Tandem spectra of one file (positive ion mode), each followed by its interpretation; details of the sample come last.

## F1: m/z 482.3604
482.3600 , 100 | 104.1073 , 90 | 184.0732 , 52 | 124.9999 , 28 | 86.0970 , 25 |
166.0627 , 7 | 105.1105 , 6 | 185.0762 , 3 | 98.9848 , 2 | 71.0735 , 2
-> C24H52NO6P, seen as [M+H]+: LPC O-16:0. Eluted at 13.0 min.
Peak formulas, by exact mass: 482.3600 C24H53NO6P+ precursor; 166.0627 C5H13NO3P+; 124.9999 C2H6O4P+; 104.1073 C5H14NO+; 98.9848 H4O4P+; 86.0970 C5H12N+

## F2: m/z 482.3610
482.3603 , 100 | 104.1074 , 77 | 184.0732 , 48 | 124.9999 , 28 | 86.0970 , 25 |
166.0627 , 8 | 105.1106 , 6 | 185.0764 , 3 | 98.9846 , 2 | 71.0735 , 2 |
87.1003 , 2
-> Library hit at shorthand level: LPC O-16:0 | C24H52NO6P | [M+H]+. The spectrum gives chain length, not branching or attachment site. (ether lysophosphatidylcholine). Eluted at 13.2 min.
Peak formulas, by exact mass: 482.3603 C24H53NO6P+ precursor; 166.0627 C5H13NO3P+; 124.9999 C2H6O4P+; 104.1074 C5H14NO+; 98.9846 H4O4P+; 86.0970 C5H12N+

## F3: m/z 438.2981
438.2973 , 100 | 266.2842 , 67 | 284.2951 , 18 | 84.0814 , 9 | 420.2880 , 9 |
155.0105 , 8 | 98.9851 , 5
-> Lipid LPE O-16:1 (C21H44NO6P, [M+H]+), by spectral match. The chain is known only by its carbons and double bonds. Compound class: ether lysophosphatidylethanolamine. Eluted at 13.2 min.
Peak formulas, by exact mass: 438.2973 C21H45NO6P+ precursor; 420.2880 C21H43NO5P+ (H2O lost); 284.2951 C18H38NO+ (C3H7O5P lost); 266.2842 C18H36N+ (C3H9O6P lost); 155.0105 C3H8O5P+; 98.9851 H4O4P+; 84.0814 C5H10N+

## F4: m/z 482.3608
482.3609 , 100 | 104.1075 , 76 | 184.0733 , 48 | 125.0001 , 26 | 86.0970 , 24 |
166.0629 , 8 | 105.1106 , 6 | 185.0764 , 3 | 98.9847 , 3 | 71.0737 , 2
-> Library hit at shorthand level: LPC O-16:0 | C24H52NO6P | [M+H]+. The spectrum gives chain length, not branching or attachment site. Class: ether lysophosphatidylcholine. Eluted at 13.2 min.
Peak formulas, by exact mass: 482.3609 C24H53NO6P+ precursor; 166.0629 C5H13NO3P+; 125.0001 C2H6O4P+; 104.1075 C5H14NO+; 98.9847 H4O4P+; 86.0970 C5H12N+

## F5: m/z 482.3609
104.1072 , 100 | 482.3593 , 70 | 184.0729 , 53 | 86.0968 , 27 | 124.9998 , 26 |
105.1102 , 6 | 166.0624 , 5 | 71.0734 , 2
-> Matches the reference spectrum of LPC O-16:0: C24H52NO6P, ion [M+H]+. The spectrum gives chain length, not branching or attachment site. Class: ether lysophosphatidylcholine. Eluted at 13.4 min.
Peak formulas, by exact mass: 482.3593 C24H53NO6P+ precursor; 166.0624 C5H13NO3P+; 124.9998 C2H6O4P+; 104.1072 C5H14NO+; 86.0968 C5H12N+

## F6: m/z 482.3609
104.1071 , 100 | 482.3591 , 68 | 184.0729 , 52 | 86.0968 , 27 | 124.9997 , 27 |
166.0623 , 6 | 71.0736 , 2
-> LPC O-16:0, C24H52NO6P, [M+H]+ (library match). Eluted at 13.4 min.
Peak formulas, by exact mass: 482.3591 C24H53NO6P+ precursor; 166.0623 C5H13NO3P+; 124.9997 C2H6O4P+; 104.1071 C5H14NO+; 86.0968 C5H12N+

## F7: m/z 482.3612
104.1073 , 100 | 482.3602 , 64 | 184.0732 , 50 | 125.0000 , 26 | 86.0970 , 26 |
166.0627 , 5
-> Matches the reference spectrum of LPC O-16:0: C24H52NO6P, ion [M+H]+. The spectrum gives chain length, not branching or attachment site. Eluted at 13.5 min.
Peak formulas, by exact mass: 482.3602 C24H53NO6P+ precursor; 166.0627 C5H13NO3P+; 125.0000 C2H6O4P+; 104.1073 C5H14NO+; 86.0970 C5H12N+

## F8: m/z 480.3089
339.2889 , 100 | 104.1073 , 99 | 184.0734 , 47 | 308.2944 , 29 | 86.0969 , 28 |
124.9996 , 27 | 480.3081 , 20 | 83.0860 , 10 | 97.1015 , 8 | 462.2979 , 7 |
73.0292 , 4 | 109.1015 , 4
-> The ion is C23H47NO7P+. Estimated probability 1.00. Eluted at 13.6 min.
Peak formulas, by exact mass: 480.3081 C23H47NO7P+ precursor; 462.2979 C23H45NO6P+ (H2O lost); 339.2889 C21H39O3+ (C2H8NO4P lost); 308.2944 C20H38NO+ (C3H9O6P lost); 124.9996 C2H6O4P+; 104.1073 C5H14NO+; 97.1015 C7H13+; 86.0969 C5H12N+; 83.0860 C6H11+; 73.0292 C3H5O2+

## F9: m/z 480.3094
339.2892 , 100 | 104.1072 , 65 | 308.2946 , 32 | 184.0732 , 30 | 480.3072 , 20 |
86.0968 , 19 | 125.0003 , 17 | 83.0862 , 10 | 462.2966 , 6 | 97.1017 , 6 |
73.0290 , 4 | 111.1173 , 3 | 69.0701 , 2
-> The ion is C23H47NO7P+. Likely class: Glycerophospholipids. Estimated probability 1.00. Eluted at 13.7 min.
Peak formulas, by exact mass: 480.3072 C23H47NO7P+ precursor; 462.2966 C23H45NO6P+ (H2O lost); 339.2892 C21H39O3+ (C2H8NO4P lost); 308.2946 C20H38NO+ (C3H9O6P lost); 125.0003 C2H6O4P+; 104.1072 C5H14NO+; 97.1017 C7H13+; 86.0968 C5H12N+; 83.0862 C6H11+; 73.0290 C3H5O2+

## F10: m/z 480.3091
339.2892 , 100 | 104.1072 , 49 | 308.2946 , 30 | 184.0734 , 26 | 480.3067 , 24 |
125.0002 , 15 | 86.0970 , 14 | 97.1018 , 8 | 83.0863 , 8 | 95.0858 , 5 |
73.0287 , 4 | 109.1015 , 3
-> The ion is C23H47NO7P+. Likely class: Glycerophospholipids. Estimated probability 1.00. Eluted at 13.7 min.
Peak formulas, by exact mass: 480.3067 C23H47NO7P+ precursor; 339.2892 C21H39O3+ (C2H8NO4P lost); 308.2946 C20H38NO+ (C3H9O6P lost); 125.0002 C2H6O4P+; 104.1072 C5H14NO+; 97.1018 C7H13+; 95.0858 C7H11+; 86.0970 C5H12N+; 83.0863 C6H11+; 73.0287 C3H5O2+

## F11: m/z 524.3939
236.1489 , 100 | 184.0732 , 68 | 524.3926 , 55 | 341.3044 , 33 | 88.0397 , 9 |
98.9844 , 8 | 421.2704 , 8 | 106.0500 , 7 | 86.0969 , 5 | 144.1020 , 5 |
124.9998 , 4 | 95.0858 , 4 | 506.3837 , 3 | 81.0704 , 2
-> Fragments are those of a lyso-DGTS or lyso-DGTA betaine lipid. Mass fits LDGTS 20:3, C30H53NO6, as [M+H]+. Eluted at 13.8 min.
Peak formulas, by exact mass: 524.3926 C30H54NO6+ precursor; 341.3044 C21H41O3+ (C9H13NO3 lost); 236.1489 C10H22NO5+; 144.1020 C7H14NO2+; 106.0500 C3H8NO3+; 88.0397 C3H6NO2+

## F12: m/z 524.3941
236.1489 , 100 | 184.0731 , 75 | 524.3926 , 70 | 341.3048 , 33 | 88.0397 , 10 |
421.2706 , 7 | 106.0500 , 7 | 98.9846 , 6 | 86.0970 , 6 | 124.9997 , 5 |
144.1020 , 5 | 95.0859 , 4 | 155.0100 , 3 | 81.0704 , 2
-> LDGTS 20:3, C30H53NO6, [M+H]+; lyso-DGTS or lyso-DGTA betaine lipid by its class-specific fragments. The chain is known only by its carbons and double bonds. Eluted at 13.8 min.
Peak formulas, by exact mass: 524.3926 C30H54NO6+ precursor; 341.3048 C21H41O3+ (C9H13NO3 lost); 236.1489 C10H22NO5+; 144.1020 C7H14NO2+; 106.0500 C3H8NO3+; 88.0397 C3H6NO2+

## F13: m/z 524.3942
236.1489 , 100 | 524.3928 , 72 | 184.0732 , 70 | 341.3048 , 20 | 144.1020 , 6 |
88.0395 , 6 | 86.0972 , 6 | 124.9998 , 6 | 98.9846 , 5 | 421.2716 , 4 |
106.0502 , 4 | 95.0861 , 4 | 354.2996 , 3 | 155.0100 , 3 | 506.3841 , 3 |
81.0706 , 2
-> [M+H]+ of LDGTS 20:3, C30H53NO6 (rule-based lipid annotation). Eluted at 13.8 min.
Peak formulas, by exact mass: 524.3928 C30H54NO6+ precursor; 341.3048 C21H41O3+ (C9H13NO3 lost); 236.1489 C10H22NO5+; 144.1020 C7H14NO2+; 106.0502 C3H8NO3+; 88.0395 C3H6NO2+

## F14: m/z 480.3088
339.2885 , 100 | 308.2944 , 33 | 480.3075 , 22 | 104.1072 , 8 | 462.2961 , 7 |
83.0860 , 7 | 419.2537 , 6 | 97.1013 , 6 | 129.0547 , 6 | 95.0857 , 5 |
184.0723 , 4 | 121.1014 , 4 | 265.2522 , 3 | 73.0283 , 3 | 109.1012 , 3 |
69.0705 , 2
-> Lipid: LPE 18:1 (C23H46NO7P, [M+H]+). Eluted at 13.9 min.
Peak formulas, by exact mass: 480.3075 C23H47NO7P+ precursor; 462.2961 C23H45NO6P+ (H2O lost); 419.2537 C21H40O6P+ (C2H7NO lost); 339.2885 C21H39O3+ (C2H8NO4P lost); 308.2944 C20H38NO+ (C3H9O6P lost); 129.0547 C6H9O3+; 97.1013 C7H13+; 95.0857 C7H11+; 83.0860 C6H11+

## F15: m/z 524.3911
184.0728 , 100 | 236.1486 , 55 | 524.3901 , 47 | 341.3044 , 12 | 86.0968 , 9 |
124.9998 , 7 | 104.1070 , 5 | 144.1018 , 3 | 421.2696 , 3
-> lyso-DGTS or lyso-DGTA betaine lipid; LDGTS 20:3; C30H53NO6; [M+H]+. Eluted at 13.9 min.
Peak formulas, by exact mass: 524.3901 C30H54NO6+ precursor; 341.3044 C21H41O3+ (C9H13NO3 lost); 236.1486 C10H22NO5+

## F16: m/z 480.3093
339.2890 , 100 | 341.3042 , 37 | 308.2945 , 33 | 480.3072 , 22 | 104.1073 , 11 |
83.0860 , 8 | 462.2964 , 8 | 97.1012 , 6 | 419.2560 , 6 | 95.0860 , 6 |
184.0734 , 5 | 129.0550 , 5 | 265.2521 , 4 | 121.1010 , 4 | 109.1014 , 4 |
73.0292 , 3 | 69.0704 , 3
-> The ion is C23H47NO7P+. Likely class: Glycerophospholipids. Estimated probability 1.00. Eluted at 13.9 min.
Peak formulas, by exact mass: 480.3072 C23H47NO7P+ precursor; 462.2964 C23H45NO6P+ (H2O lost); 419.2560 C21H40O6P+ (C2H7NO lost); 341.3042 C21H41O3+ (C2H6NO4P lost); 339.2890 C21H39O3+ (C2H8NO4P lost); 308.2945 C20H38NO+ (C3H9O6P lost); 129.0550 C6H9O3+; 104.1073 C5H14NO+; 97.1012 C7H13+; 95.0860 C7H11+; 83.0860 C6H11+

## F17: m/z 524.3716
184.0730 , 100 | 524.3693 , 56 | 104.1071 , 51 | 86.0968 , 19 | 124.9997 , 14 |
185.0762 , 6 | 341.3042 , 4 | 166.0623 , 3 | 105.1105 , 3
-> [M+H]+ of LPC 18:0, C26H54NO7P (rule-based lipid annotation). Eluted at 14.1 min.
Peak formulas, by exact mass: 524.3693 C26H55NO7P+ precursor; 124.9997 C2H6O4P+; 104.1071 C5H14NO+; 86.0968 C5H12N+

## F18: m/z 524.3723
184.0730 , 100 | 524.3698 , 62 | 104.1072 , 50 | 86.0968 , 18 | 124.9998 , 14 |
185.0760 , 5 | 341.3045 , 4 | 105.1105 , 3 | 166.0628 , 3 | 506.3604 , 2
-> Fragments are those of a lysophosphatidylcholine. Mass fits LPC 18:0, C26H54NO7P, as [M+H]+. The spectrum gives chain length, not branching or attachment site. Eluted at 14.1 min.
Peak formulas, by exact mass: 524.3698 C26H55NO7P+ precursor; 124.9998 C2H6O4P+; 104.1072 C5H14NO+; 86.0968 C5H12N+

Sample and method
Organism: Orbicella faveolata
Mass spectrometer: impact II
Preparation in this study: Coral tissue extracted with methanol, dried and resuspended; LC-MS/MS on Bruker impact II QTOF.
This injection: time: Summer; material: coral tissue extract
Data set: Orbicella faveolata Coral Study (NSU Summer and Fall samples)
